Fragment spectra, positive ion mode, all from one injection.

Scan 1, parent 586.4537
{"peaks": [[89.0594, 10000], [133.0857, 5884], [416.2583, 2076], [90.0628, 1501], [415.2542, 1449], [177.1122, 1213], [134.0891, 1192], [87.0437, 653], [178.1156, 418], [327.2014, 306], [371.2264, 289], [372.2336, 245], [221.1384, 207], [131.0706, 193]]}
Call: Likely formula C29H60O10 ([M+NH4]+, ion C29H64NO10+). Class: Organooxygen compounds. Elutes at 627 s.
Candidates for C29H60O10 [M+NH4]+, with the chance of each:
  CCCCCCCCCCCOCCOCCOCCOCCOCCOCCOCCOCCOCCO (0.17)
  CCCCCCCCCC(C)OCCOCCOCCOCCOCCOCCOCCOCCOCCO (in silico) (0.05)
  none of these (0.78)
Fragment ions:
  m/z 415.2542 C18H39O10+
  m/z 177.1122 C8H17O4+
  m/z 133.0857 C6H13O3+
  m/z 89.0594 C4H9O2+
  m/z 87.0437 C4H7O2+

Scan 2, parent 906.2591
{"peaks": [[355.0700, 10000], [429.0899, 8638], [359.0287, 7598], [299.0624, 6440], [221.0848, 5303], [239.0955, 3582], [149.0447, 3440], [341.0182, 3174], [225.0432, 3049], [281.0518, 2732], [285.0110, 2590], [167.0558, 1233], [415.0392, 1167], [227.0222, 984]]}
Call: No confident match or formula. Elutes at 628 s.

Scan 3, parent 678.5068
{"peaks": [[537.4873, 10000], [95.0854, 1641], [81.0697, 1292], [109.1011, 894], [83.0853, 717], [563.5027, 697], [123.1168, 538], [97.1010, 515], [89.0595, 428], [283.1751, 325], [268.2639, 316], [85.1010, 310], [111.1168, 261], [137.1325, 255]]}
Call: phosphatidylethanolamine; PE 31:0; C36H72NO8P; [M+H]+. Only the total of carbons and double bonds is known. Elutes at 640 s.
Fragment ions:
  m/z 537.4873 C34H65O4+
  m/z 123.1168 C9H15+
  m/z 109.1011 C8H13+
  m/z 97.1010 C7H13+
  m/z 95.0854 C7H11+
  m/z 83.0853 C6H11+
  m/z 81.0697 C6H9+

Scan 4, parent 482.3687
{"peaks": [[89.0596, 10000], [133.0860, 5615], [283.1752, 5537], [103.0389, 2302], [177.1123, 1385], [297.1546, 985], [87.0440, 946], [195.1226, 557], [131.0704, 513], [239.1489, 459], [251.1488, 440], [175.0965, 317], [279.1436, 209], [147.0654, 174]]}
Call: Likely formula C24H48O8 ([M+NH4]+, ion C24H52NO8+). Elutes at 645 s.
Fragment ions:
  m/z 297.1546 C12H25O8+
  m/z 283.1752 C12H27O7+
  m/z 251.1488 C11H23O6+
  m/z 239.1489 C10H23O6+
  m/z 195.1226 C8H19O5+
  m/z 177.1123 C8H17O4+
  m/z 133.0860 C6H13O3+
  m/z 131.0704 C6H11O3+
  m/z 103.0389 C4H7O3+
  m/z 89.0596 C4H9O2+
  m/z 87.0440 C4H7O2+

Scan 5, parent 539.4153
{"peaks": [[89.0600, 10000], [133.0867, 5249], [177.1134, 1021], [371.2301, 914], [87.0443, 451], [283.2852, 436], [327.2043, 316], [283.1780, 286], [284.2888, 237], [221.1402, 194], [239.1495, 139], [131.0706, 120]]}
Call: Ion formula C28H59O9+; adduct and structure open. Another ion of the same compound would help confirm this. Elutes at 649 s.
Fragment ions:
  m/z 89.0600 C4H9O2+
  m/z 87.0443 C4H7O2+

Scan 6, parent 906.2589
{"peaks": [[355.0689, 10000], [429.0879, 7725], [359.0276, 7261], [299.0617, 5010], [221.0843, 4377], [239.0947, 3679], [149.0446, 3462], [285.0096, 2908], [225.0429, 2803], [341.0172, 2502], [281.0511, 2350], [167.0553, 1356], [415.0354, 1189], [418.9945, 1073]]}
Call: Not annotated. Elutes at 652 s.

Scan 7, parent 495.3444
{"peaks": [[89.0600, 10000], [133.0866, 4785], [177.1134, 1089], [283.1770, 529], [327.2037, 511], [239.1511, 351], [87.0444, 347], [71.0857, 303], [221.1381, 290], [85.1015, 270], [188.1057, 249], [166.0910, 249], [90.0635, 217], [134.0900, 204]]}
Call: No confident match or formula. Elutes at 657 s.

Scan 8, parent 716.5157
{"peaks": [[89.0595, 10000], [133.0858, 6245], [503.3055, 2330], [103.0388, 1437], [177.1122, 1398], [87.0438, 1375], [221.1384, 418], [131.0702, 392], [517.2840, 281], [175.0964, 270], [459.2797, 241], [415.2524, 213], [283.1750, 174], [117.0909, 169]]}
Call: Likely formula C35H70O13 ([M+NH4]+, ion C35H74NO13+). Class: Carboxylic acids and derivatives. Elutes at 659 s.
Candidates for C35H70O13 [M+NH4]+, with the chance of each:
  CCCCCCCCCCCCCOCCOCCOCCOCCOCCOCCOCCOCCOCCOCCOCC(=O)O (0.23)
  CCCCCCCCCOCCOCCOCCOCCOCCOCCOCCOCCOCCOCCOCC(=O)OC(C)(C)C (in silico) (0.05)
  none of these (0.72)
Fragment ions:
  m/z 503.3055 C22H47O12+
  m/z 221.1384 C10H21O5+
  m/z 177.1122 C8H17O4+
  m/z 133.0858 C6H13O3+
  m/z 103.0388 C4H7O3+
  m/z 89.0595 C4H9O2+
  m/z 87.0438 C4H7O2+

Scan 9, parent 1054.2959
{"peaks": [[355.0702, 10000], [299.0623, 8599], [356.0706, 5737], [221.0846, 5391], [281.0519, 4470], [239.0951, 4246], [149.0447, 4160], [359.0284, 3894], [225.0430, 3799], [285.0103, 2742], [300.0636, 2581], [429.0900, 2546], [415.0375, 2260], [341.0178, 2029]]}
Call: No annotation. Elutes at 685 s.

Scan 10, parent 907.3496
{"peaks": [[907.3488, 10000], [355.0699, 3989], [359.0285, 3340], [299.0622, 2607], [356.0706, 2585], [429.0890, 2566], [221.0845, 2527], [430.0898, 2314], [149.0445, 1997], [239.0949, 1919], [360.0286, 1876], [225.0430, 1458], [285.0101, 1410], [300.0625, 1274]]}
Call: Unassigned. Elutes at 688 s.

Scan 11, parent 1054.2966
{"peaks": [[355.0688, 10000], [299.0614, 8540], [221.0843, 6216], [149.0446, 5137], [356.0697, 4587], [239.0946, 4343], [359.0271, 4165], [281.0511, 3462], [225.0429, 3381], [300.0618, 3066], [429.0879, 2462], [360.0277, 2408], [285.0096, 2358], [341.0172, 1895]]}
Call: Unassigned. Elutes at 691 s.

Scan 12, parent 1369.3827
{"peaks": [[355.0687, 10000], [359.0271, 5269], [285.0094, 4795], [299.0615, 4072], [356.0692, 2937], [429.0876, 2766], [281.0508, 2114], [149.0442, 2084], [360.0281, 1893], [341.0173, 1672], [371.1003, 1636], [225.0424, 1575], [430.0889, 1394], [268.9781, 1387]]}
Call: No confident match or formula. Elutes at 693 s.

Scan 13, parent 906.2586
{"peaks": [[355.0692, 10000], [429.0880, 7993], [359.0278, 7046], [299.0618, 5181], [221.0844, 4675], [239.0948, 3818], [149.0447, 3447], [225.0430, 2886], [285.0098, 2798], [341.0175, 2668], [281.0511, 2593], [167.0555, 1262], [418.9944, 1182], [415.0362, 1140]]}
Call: No annotation. Elutes at 694 s.

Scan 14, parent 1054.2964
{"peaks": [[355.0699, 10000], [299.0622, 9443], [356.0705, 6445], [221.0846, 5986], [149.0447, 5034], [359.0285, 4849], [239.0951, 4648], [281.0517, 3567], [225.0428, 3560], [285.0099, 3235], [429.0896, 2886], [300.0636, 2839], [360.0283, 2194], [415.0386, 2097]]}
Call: Unknown. Elutes at 695 s.

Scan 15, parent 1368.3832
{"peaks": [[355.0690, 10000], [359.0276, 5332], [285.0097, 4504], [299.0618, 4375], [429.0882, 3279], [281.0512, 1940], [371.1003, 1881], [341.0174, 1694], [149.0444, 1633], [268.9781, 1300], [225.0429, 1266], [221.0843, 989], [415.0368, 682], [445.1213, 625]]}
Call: Not annotated. Elutes at 703 s.

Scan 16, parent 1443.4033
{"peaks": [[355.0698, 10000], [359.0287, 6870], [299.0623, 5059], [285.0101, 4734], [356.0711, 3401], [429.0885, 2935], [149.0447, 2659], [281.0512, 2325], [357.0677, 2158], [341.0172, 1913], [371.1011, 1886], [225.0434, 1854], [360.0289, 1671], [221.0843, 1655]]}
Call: No annotation. Elutes at 710 s.

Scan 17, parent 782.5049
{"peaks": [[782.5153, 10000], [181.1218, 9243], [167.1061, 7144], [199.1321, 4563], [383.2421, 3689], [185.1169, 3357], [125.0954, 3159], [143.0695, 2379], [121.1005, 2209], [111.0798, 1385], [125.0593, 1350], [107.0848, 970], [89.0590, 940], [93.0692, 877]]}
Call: Dinactin, C42H68O12, [M+NH4]+, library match (level 2). SMILES CCC1CC2CCC(O2)C(C)C(=O)OC(C)CC2CCC(O2)C(C)C(=O)OC(CC)CC2CCC(O2)C(C)C(=O)OC(C)CC2CCC(O2)C(C)C(=O)O1. Class: Phenylpropanoids and polyketides > Macrolides and analogues. Elutes at 711 s.
Fragment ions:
  m/z 383.2421 C21H35O6+
  m/z 199.1321 C11H19O3+
  m/z 185.1169 C10H17O3+
  m/z 181.1218 C11H17O2+
  m/z 167.1061 C10H15O2+
  m/z 143.0695 C7H11O3+
  m/z 125.0954 C8H13O+
  m/z 121.1005 C9H13+
  m/z 111.0798 C7H11O+
  m/z 93.0692 C7H9+

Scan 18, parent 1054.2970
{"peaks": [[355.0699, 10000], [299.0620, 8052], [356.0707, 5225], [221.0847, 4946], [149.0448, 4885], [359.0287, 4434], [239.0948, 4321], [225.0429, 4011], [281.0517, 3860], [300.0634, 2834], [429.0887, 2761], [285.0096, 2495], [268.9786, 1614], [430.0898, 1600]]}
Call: No confident match or formula. Elutes at 712 s.

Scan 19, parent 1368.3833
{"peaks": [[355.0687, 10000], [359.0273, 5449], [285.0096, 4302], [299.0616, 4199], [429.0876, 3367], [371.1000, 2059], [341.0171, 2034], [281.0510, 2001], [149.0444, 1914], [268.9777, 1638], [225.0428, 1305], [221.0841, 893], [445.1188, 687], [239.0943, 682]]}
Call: No confident match or formula. Elutes at 719 s.

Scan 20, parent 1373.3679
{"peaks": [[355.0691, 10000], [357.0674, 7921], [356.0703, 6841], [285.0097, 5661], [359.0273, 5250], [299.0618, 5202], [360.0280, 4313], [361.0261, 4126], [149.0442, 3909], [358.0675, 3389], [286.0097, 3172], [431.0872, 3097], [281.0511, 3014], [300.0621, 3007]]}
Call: No confident match or formula. Elutes at 727 s.

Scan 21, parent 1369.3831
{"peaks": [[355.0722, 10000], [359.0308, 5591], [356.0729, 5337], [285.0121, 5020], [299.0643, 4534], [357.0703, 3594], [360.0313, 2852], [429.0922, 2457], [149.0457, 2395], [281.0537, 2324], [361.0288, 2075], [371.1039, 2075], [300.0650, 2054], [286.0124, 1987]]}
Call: Unknown. Elutes at 728 s.

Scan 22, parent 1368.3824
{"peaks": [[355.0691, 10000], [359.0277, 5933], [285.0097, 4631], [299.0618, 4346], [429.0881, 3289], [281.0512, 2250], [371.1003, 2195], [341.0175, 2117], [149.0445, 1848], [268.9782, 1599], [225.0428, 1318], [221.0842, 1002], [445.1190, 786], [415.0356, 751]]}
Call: Unassigned. Elutes at 729 s.

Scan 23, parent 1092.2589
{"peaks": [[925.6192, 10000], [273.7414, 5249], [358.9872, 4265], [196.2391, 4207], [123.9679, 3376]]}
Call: No annotation. Elutes at 737 s.

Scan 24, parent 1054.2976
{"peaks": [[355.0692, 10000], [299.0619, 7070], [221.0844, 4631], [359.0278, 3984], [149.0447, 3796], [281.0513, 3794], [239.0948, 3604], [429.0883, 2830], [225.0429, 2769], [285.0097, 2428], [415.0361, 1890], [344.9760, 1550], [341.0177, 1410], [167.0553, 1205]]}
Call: No annotation. Elutes at 741 s.

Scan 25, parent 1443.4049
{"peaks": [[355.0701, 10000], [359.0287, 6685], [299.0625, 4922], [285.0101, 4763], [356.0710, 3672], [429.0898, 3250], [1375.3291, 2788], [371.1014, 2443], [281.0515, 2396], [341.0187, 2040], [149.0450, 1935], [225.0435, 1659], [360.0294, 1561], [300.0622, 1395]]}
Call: Unknown. Elutes at 744 s.

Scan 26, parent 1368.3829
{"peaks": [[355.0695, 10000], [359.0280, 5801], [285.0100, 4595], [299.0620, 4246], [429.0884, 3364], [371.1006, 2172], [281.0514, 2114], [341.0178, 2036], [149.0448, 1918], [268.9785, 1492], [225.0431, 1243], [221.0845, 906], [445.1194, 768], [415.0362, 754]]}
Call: No confident match or formula. Elutes at 750 s.

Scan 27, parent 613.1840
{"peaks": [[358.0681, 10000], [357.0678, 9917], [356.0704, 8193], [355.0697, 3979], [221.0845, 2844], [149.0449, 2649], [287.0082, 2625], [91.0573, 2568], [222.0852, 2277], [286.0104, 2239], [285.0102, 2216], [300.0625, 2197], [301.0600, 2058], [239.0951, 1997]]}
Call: No annotation. Elutes at 752 s.

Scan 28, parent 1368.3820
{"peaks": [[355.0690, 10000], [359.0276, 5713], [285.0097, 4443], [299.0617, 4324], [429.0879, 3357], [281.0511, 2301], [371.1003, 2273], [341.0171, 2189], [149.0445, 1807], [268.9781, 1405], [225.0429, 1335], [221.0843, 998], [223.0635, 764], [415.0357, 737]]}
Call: No annotation. Elutes at 759 s.

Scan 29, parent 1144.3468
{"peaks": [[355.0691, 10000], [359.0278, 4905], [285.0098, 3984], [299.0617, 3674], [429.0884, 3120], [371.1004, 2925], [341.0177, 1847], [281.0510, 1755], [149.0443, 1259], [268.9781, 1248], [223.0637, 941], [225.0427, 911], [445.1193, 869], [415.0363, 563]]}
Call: Unknown. Elutes at 763 s.

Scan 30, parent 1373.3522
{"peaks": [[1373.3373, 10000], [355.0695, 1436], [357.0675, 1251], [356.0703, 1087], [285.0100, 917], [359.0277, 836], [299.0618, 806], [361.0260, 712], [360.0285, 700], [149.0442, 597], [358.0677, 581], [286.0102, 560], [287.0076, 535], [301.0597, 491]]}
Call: Not annotated. Elutes at 764 s.

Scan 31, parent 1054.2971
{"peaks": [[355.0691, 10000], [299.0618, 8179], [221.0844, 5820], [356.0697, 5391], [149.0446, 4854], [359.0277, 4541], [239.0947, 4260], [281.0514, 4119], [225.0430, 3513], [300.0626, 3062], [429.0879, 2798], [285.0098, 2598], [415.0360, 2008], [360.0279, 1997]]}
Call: Not annotated. Elutes at 775 s.

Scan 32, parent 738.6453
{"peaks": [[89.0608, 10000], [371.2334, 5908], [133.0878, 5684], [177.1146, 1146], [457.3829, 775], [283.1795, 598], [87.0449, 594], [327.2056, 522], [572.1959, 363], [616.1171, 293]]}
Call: Not annotated. Elutes at 778 s.

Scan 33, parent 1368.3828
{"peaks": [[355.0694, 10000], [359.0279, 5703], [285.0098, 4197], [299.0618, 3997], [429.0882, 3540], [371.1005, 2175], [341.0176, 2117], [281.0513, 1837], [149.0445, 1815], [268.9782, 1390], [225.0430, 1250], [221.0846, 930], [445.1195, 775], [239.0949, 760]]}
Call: No annotation. Elutes at 782 s.

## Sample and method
Source: Amycolatopsis japonicum
Acquired on: Orbitrap ID-X
Preparation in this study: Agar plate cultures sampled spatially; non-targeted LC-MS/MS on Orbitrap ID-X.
Sample: setting: agar plate; genotype: EDDS gene deletion mutant
Data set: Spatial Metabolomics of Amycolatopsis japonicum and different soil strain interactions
